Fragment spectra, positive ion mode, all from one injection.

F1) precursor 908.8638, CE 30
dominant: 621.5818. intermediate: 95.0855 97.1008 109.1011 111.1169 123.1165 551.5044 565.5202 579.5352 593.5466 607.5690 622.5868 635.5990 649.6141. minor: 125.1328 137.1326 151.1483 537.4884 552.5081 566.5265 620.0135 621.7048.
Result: [M+NH4]+ of TG 54:0, C57H110O6 (rule-based lipid annotation). It comes off at 21.6 min.
Peak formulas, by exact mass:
  95.0855 C7H11+
  97.1008 C7H13+
  109.1011 C8H13+
  111.1169 C8H15+
  123.1165 C9H15+
  137.1326 C10H17+
  151.1483 C11H19+
  537.4884 C34H65O4+
  579.5352 C37H71O4+
  621.5818 C40H77O4+

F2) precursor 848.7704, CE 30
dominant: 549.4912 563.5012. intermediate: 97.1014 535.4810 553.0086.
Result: Best ion formula, uncertain: C53H102NO6+. It comes off at 21.9 min.
Peak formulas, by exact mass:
  97.1014 C7H13+
  563.5012 C36H67O4+

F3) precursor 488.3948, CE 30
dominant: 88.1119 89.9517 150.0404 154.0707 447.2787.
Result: Unassigned. It comes off at 22.2 min.

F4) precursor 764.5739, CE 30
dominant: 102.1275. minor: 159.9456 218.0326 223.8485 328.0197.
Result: Not annotated. It comes off at 23.3 min.

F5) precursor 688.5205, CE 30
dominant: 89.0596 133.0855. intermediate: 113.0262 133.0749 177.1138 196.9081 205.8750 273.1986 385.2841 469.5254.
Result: Composition C34H74NO12+; not identified further. Class: Organooxygen compounds. (p = 0.98). It comes off at 23.6 min.
Peak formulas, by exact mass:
  89.0596 C4H9O2+
  133.0855 C6H13O3+
  177.1138 C11H15NO+•

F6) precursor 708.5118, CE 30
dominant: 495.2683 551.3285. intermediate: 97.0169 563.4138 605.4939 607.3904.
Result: No annotation. It comes off at 23.6 min.

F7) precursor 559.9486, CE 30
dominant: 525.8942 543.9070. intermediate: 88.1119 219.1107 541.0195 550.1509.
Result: Unassigned. It comes off at 24.5 min.

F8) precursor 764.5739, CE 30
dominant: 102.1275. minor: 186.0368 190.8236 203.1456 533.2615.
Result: Unassigned. It comes off at 25.0 min.

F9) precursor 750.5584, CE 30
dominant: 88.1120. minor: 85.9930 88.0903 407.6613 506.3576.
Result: Not annotated. It comes off at 26.1 min.

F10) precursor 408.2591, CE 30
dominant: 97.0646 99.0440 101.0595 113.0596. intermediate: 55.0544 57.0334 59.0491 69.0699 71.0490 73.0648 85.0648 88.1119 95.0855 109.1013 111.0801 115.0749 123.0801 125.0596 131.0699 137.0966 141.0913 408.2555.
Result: Composition C19H38NO8+; not identified further. (p = 0.99). It comes off at 26.9 min.
Peak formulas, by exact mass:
  55.0544 C4H7+
  57.0334 C3H5O+
  59.0491 C3H7O+
  69.0699 C5H9+
  71.0490 C4H7O+
  73.0648 C4H9O+
  85.0648 C5H9O+
  95.0855 C7H11+
  97.0646 C6H9O+
  99.0440 C5H7O2+
  101.0595 C5H9O2+
  109.1013 C8H13+
  111.0801 C7H11O+
  113.0596 C6H9O2+
  115.0749 C6H11O2+
  123.0801 C8H11O+
  125.0596 C7H9O2+
  131.0699 C6H11O3+
  137.0966 C9H13O+
  141.0913 C8H13O2+
  408.2555 C19H38NO8+ (precursor)

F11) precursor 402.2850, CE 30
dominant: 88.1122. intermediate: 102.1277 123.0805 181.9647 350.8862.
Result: Composition C21H40NO6+; not identified further. (p = 0.91). It comes off at 27.0 min.
Peak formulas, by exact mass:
  88.1122 C5H14N+
  102.1277 C6H16N+
  123.0805 C8H11O+

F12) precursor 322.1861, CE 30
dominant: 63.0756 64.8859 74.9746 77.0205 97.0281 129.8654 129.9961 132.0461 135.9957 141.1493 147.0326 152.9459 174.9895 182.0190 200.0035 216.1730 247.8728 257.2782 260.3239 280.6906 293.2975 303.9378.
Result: Not annotated. It comes off at 28.6 min.

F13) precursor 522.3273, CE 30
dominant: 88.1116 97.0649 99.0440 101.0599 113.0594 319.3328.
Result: Formula only (level 4): ion C25H48NO10+; adduct uncertain. It comes off at 29.5 min.
Peak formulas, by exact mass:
  97.0649 C6H9O+
  99.0440 C5H7O2+
  101.0599 C5H9O2+
  113.0594 C6H9O2+

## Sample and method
Instrument: Thermo Orbitrap ID-X Tribrid
Study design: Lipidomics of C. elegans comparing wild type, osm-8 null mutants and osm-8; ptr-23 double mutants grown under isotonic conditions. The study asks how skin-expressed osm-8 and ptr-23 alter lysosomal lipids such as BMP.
Method: positive mode lipidomics, C18
Run type: pooled QC
Sample: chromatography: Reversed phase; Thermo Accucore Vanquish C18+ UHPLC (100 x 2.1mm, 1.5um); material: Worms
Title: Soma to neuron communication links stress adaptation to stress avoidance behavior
